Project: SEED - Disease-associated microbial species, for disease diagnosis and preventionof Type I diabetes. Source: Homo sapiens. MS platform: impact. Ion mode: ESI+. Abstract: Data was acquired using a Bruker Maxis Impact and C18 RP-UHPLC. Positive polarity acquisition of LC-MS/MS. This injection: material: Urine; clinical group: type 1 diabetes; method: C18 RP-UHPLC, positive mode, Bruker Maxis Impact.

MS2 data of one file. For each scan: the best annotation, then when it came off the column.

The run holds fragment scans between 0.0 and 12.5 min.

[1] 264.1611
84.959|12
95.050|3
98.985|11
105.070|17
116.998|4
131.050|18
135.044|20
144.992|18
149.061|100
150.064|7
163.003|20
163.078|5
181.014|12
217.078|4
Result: Ion formula C15H22NO3+; adduct and structure open. Observed at 3.08 min.

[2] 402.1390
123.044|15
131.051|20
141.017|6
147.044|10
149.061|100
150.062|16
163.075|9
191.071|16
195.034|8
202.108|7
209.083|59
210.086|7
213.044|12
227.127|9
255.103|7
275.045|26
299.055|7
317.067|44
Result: Ion formula C17H24NO10+; adduct and structure open. Observed at 2.24 min.

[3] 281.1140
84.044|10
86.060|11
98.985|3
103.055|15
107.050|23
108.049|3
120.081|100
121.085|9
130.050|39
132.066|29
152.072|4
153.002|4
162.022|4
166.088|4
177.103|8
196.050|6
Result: Ion C13H17N2O5+, likely [M+H]+ of C13H16N2O5; structure open. Class: Carboxylic acids and derivatives. Observed at 0.89 min.
Possible structures for C13H16N2O5 [M+H]+ (probability): 3-hydroxyphenylacetoylglutamine, NC(=O)CCC(NC(=O)Cc1cccc(O)c1)C(=O)O (7%); NC(=O)CCC(NC(=O)Cc1ccc(O)cc1)C(=O)O (in silico) (4%); none of these (89%)

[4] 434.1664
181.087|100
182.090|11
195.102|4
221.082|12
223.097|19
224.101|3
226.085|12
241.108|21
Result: Ion C18H28NO11+, likely [M+NH4]+ of C18H24O11; structure open. Observed at 3.28 min.

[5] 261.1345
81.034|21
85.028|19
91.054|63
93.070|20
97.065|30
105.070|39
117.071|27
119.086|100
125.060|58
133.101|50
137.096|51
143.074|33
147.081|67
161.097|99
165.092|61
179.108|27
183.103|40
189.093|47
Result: Ion C12H21O6+, likely [M+H]+ of C12H20O6; structure open. Observed at 2.90 min.

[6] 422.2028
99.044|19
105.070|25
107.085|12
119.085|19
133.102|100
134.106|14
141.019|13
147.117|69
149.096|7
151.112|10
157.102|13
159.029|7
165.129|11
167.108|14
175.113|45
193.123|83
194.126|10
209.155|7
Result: Ion C18H32NO10+, likely [M+NH4]+ of C18H28O10; structure open. Observed at 3.34 min.

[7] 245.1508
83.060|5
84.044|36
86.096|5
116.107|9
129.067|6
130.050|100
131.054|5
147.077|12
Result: Level 2: C11H20N2O4 | [M+H]+ | CCCCCC(=O)NC(CCC(N)=O)C(=O)O. Observed at 2.60 min.

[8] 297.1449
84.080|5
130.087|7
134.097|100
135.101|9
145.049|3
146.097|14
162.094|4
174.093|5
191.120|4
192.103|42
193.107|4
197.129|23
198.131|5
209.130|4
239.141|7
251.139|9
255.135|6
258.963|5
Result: Ion C14H21N2O5+, likely [M+H]+ of C14H20N2O5; structure open. Class: Carboxylic acids and derivatives. Observed at 3.00 min.
Possible structures for C14H20N2O5 [M+H]+ (probability): CC(=O)NC(CCCCn1cccc1C(=O)CO)C(=O)O (in silico) (11%); CC(=O)NC(CCCCn1c(C=O)ccc1CO)C(=O)O (in silico) (3%); none of these (86%)

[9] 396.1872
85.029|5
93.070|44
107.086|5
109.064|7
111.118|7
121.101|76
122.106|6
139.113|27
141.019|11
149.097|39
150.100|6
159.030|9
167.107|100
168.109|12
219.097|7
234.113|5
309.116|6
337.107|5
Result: Ion C16H30NO10+, likely [M+NH4]+ of C16H26O10; structure open. Observed at 2.69 min.

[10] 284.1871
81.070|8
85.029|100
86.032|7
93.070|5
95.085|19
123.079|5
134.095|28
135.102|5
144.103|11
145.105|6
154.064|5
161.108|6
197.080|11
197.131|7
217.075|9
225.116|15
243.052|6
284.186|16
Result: Ion formula C15H26NO4+; adduct and structure open. Class: Fatty Acyls. Observed at 3.24 min.

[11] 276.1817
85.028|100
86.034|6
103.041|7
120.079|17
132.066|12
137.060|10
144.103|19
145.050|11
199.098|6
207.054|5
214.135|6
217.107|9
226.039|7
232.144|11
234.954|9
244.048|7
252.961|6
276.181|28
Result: acylcarnitine; CAR 6:0;O; C13H25NO5; [M+H]+. Observed at 0.92 min.

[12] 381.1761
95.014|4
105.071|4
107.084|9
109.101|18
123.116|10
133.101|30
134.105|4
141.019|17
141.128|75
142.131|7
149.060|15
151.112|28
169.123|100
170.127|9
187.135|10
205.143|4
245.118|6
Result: Ion C16H29O10+, likely [M+H]+ of C16H28O10; structure open. Observed at 3.21 min.
